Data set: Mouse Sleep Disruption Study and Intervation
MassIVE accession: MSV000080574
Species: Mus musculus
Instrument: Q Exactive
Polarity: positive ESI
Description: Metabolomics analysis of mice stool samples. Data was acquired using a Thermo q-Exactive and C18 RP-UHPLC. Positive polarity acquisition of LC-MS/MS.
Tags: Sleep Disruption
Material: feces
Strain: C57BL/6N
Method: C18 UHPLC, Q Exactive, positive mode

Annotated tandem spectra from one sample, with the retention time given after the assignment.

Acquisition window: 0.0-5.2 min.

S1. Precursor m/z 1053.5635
over 30% | 148.0038; 536.4417; 537.4451
5 to 30% | 72.0811 [C4H10N+]; 484.2482; 502.2588; 520.2701; 538.2805; 538.4472; 539.2845
up to 5% | 126.0219; 503.2627; 519.4172
S2. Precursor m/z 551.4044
over 30% | 126.0913 [C7H12NO+]; 551.4051 [C31H55N2O6+ (precursor)]
5 to 30% | 112.0756 [C6H10NO+]; 143.1179 [C7H15N2O+]; 394.3102; 412.3208; 430.3319 [C27H44NO3+]; 448.3416 [C27H46NO4+]; 515.3833 [C31H51N2O4+ (2 H2O lost)]; 533.3944 [C31H53N2O5+ (H2O lost)]
up to 5% | 114.0911 [C6H12NO+]; 125.1074 [C7H13N2+]; 127.0950; 144.1022 [C7H14NO2+]; 319.2411; 337.2532; 413.3236; 431.3339; 479.3633 [C31H47N2O2+ (H8O4 lost)]; 497.3714 [C31H49N2O3+ (3 H2O lost)]; 516.3865; 534.3982
S3. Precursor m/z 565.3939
over 30% | 565.3940 [C30H53N4O6+ (precursor)]
5 to 30% | 70.0653 [C4H8N+]; 158.0926 [C6H12N3O2+]; 175.1193 [C6H15N4O2+]
up to 5% | 60.0560; 72.0809 [C4H10N+]; 95.0853 [C7H11+]; 107.0854 [C8H11+]; 112.0755; 112.0871 [C5H10N3+]; 115.0863 [C5H11N2O+]; 116.0704 [C5H10NO2+]; 209.1321 [C16H17+]; 213.1627 [C16H21+]; 227.1789 [C17H23+]; 319.2418; 337.2508; 433.3294; 510.4059; 528.4133; 546.4250; 547.3777
S4. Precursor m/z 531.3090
over 30% | 126.0219 [C2H8NO3S+]; 335.2364; 460.2513 [C26H38NO4S+ (H9NO3 lost)]; 478.2618 [C26H40NO5S+ (2 H2O + NH3 lost)]
5 to 30% | 159.1168 [C12H15+]; 197.1324 [C15H17+]; 199.1481 [C15H19+]; 208.0637 [C7H14NO4S+]; 209.1323; 227.1431 [C16H19O+]; 235.1479; 253.1584; 317.2260; 318.2295; 336.2397; 353.2473; 378.1725; 461.2546; 479.2649; 496.2723 [C26H42NO6S+ (H2O + NH3 lost)]; 497.2751; 514.2828 [C26H44NO7S+ (NH3 lost)]
S5. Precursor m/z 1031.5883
over 30% | 126.0219 [C2H8NO3S+]; 480.2775
5 to 30% | 147.1167 [C11H15+]; 159.1168 [C12H15+]; 161.1326 [C12H17+]; 199.1476 [C15H19+]; 208.0638 [C7H14NO4S+]; 319.2414; 337.2520; 338.2561; 355.2635 [C24H35O2+]; 462.2670; 463.2706; 481.2806
up to 5% | 85.0648; 173.1325; 175.1479; 185.1324; 209.1319; 213.1637; 227.1431; 498.2864
S6. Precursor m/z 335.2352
over 30% | 209.1323 [C16H17+]; 227.1429 [C16H19O+]; 317.2258 [C24H29+ (H2O lost)]; 335.2364 [C24H31O+ (precursor)]
5 to 30% | 67.0544 [C5H7+]; 81.0700 [C6H9+]; 85.0648 [C5H9O+]; 93.0699 [C7H9+]; 95.0855 [C7H11+]; 119.0854 [C9H11+]; 183.1168 [C14H15+]; 199.1480 [C15H19+]; 210.1357; 223.1480 [C17H19+]; 225.1632 [C17H21+]; 228.1463; 235.1479 [C18H19+]; 253.1582 [C18H21O+ (C6H10 lost)]; 263.1790 [C20H23+ (C4H8O lost)]; 280.2352; 291.2099 [C22H27+ (C2H4O lost)]; 318.2293
S7. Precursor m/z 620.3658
over 30% | 86.0965 [C5H12N+]; 120.0807 [C8H10N+]
5 to 30% | 201.1232 [C9H17N2O3+]; 229.1181 [C10H17N2O4+]; 233.1648 [C14H21N2O+]; 279.1695 [C15H23N2O3+]; 342.2021 [C16H28N3O5+]
up to 5% | 69.0703; 87.0998; 121.0839; 183.1128; 261.1598 [C15H21N2O2+]
S8. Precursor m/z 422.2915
over 30% | 305.2247 [C23H29+]; 323.2362 [C23H31O+ (CH9NO4 lost)]; 351.2317 [C24H31O2+ (H9NO3 lost)]; 369.2419 [C24H33O3+ (2 H2O + NH3 lost)]; 387.2528 [C24H35O4+ (H2O + NH3 lost)]
5 to 30% | 67.0545 [C5H7+]; 81.0700 [C6H9+]; 95.0856 [C7H11+]; 107.0853 [C8H11+]; 109.1011 [C8H13+]; 124.0393; 126.0219; 159.1173 [C12H15+]; 173.1169 [C9H17O3+]; 189.1121 [C9H17O4+]; 243.1375; 277.2163 [C18H29O2+]; 333.2203 [C24H29O+ (H11NO4 lost)]; 352.2350; 370.2463; 388.2554; 405.2646 [C24H37O5+ (NH3 lost)]
S9. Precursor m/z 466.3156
over 30% | 76.0395 [C2H6NO2+]; 209.1323 [C16H17+]; 319.2414 [C24H31+]; 337.2520 [C24H33O+]; 412.2841 [C26H38NO3+ (3 H2O lost)]; 413.2875
5 to 30% | 95.0854 [C7H11+]; 107.0854 [C8H11+]; 145.1010 [C11H13+]; 147.1166 [C11H15+]; 158.0812 [C7H12NO3+]; 159.1168 [C12H15+]; 199.1479 [C15H19+]; 211.1479 [C16H19+]; 213.1636 [C16H21+]; 225.1636 [C17H21+]; 227.1433 [C16H19O+]; 227.1785 [C17H23+]; 241.1945 [C18H25+]; 320.2449; 338.2554; 430.2949 [C26H40NO4+ (2 H2O lost)]
S10. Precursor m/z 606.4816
over 30% | 128.1069 [C7H14NO+]; 606.4841 [C35H64N3O5+ (precursor)]
5 to 30% | 72.0811 [C4H10N+]; 112.0758 [C6H10NO+]; 142.1227 [C8H16NO+]; 180.1017 [C10H14NO2+]; 588.4729 [C35H62N3O4+ (H2O lost)]
up to 5% | 81.0699; 107.0853; 129.1105; 177.0547 [C10H9O3+]; 216.2076; 303.1696; 319.2431; 337.2525; 394.3091; 412.3207; 448.3448; 552.4545 [C35H58N3O2+ (3 H2O lost)]; 570.4627 [C35H60N3O3+ (2 H2O lost)]; 571.4647; 589.4771
S11. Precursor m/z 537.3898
over 30% | 148.0038
5 to 30% | 84.0808 [C5H10N+]; 129.1021 [C6H13N2O+]; 130.0862 [C6H12NO2+]; 147.1127 [C6H15N2O2+]; 337.2522; 483.3575 [C30H47N2O3+ (3 H2O lost)]; 502.2597; 520.2693; 537.3893 [C30H53N2O6+ (precursor)]
up to 5% | 128.0176; 128.0704; 209.1324; 213.1634; 227.1429; 319.2416; 411.2502; 484.2498; 484.3593; 501.3678 [C30H49N2O4+ (2 H2O lost)]; 518.2501; 519.3771
S12. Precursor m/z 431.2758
over 30% | 431.2761 [C24H40NaO5+ (precursor)]
up to 5% | 81.0699 [C6H9+]; 88.0216; 95.0855 [C7H11+]; 126.0217; 134.0266; 159.1169 [C12H15+]; 355.2630 [C24H35O2+ (H5NaO3 lost)]; 373.2747 [C24H37O3+ (H3NaO2 lost)]
S13. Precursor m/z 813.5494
over 30% | 353.2473 [C24H33O2+]; 371.2578 [C24H35O3+]; 389.2684 [C24H37O4+]
5 to 30% | 213.1636 [C16H21+]; 243.1376 [C16H19O2+]; 245.1534 [C16H21O2+]; 253.1582 [C18H21O+]; 271.1687 [C18H23O2+]; 307.2410 [C23H31+]; 308.2445; 317.2258 [C24H29+]; 335.2362 [C24H31O+]; 336.2391; 354.2507; 372.2614; 390.2718; 407.2789 [C24H39O5+]; 408.2821
up to 5% | 145.1011 [C11H13+]; 147.1167 [C11H15+]; 197.1322 [C15H17+]; 325.2519 [C23H33O+]
S14. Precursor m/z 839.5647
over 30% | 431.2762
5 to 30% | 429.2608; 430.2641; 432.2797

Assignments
S1 (1053.5635): Composition C52H90N2NaO14S2+; not identified further. This ion alone may not settle the call. Confidence 0.96. It comes off at 188 s.
S2 (551.4044): C31H55N2O6+; most likely C31H54N2O6 as [M+H]+. No structure assigned. Likely class: Steroids and steroid derivatives. It comes off at 210 s.
Possible structures for C31H54N2O6 [M+H]+ (probability): 15% CC(CCC(=O)NCCCNCCCC(=O)O)C1CCC2C3C(O)CC4CC(O)CCC4(C)C3CC(O)C12C (in silico); 85% something else
S3 (565.3939): C30H52N4O6, [M+H]+: Arg-CA or an isomer (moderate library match). CC(CCC(=O)NC(CCCN=C(N)N)C(=O)O)C1CCC2C3C(O)CC4CC(O)CCC4(C)C3CC(O)C12C. It comes off at 208 s.
S4 (531.3090): C26H47N2O7S+; most likely C26H43NO7S as [M+NH4]+. No structure assigned. Likely class: Steroids and steroid derivatives. It comes off at 208 s.
Possible structures for C26H43NO7S [M+NH4]+ (probability): 44% 7-oxo-taurodeoxycholate, CC(CCC(=O)NCCS(=O)(=O)O)C1CCC2C3C(=O)CC4CC(O)CCC4(C)C3CC(O)C12C; 56% something else
S5 (1031.5883): Composition C52H91N2O14S2+; not identified further. Confidence 1.00. It comes off at 198 s.
Possible structures for C26H45NO7S [2M+H]+ (probability): 30% taurohyocholic acid, CC(CCC(=O)NCCS(=O)(=O)O)C1CCC2C3C(O)C(O)C4CC(O)CCC4(C)C3CCC12C; 70% something else
S6 (335.2352): Tentative composition C24H31O+. Confidence 0.85. It comes off at 239 s.
S7 (620.3658): C31H50N5O8+; most likely C31H49N5O8 as [M+H]+. No structure assigned. Confidence 0.98. It comes off at 200 s.
S8 (422.2915): Composition C24H40NO5+; not identified further. It comes off at 227 s.
S9 (466.3156): [M+H]+ of glycocholic acid (C26H43NO6); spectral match. CC(CCC(O)=NCC(=O)O)C1CCC2C3C(O)CC4CC(O)CCC4(C)C3CC(O)C12C. It comes off at 232 s.
S10 (606.4816): C35H64N3O5+; most likely C35H63N3O5 as [M+H]+. No structure assigned. Confidence 0.97. It comes off at 222 s.
Possible structures for C35H63N3O5 [M+H]+ (probability): 10% CCCC(=O)NCCCCNCCCNC(=O)CCC(C)C1CCC2C3C(O)CC4CC(O)CCC4(C)C3CC(O)C12C (in silico); 3% CC(C)C(=O)NCCCCNCCCNC(=O)CCC(C)C1CCC2C3C(O)CC4CC(O)CCC4(C)C3CC(O)C12C (in silico); 87% something else
S11 (537.3898): C30H53N2O6+; most likely C30H52N2O6 as [M+H]+. No structure assigned. It comes off at 205 s.
S12 (431.2758): Composition C24H40NaO5+; not identified further. Confidence 0.91. It comes off at 244 s.
S13 (813.5494): Composition C48H77O10+; not identified further. Likely class: Steroids and steroid derivatives. Confidence 1.00. It comes off at 240 s.
S14 (839.5647): Composition C48H80NaO10+; not identified further. Likely class: Steroids and steroid derivatives. Confidence 1.00. It comes off at 244 s.
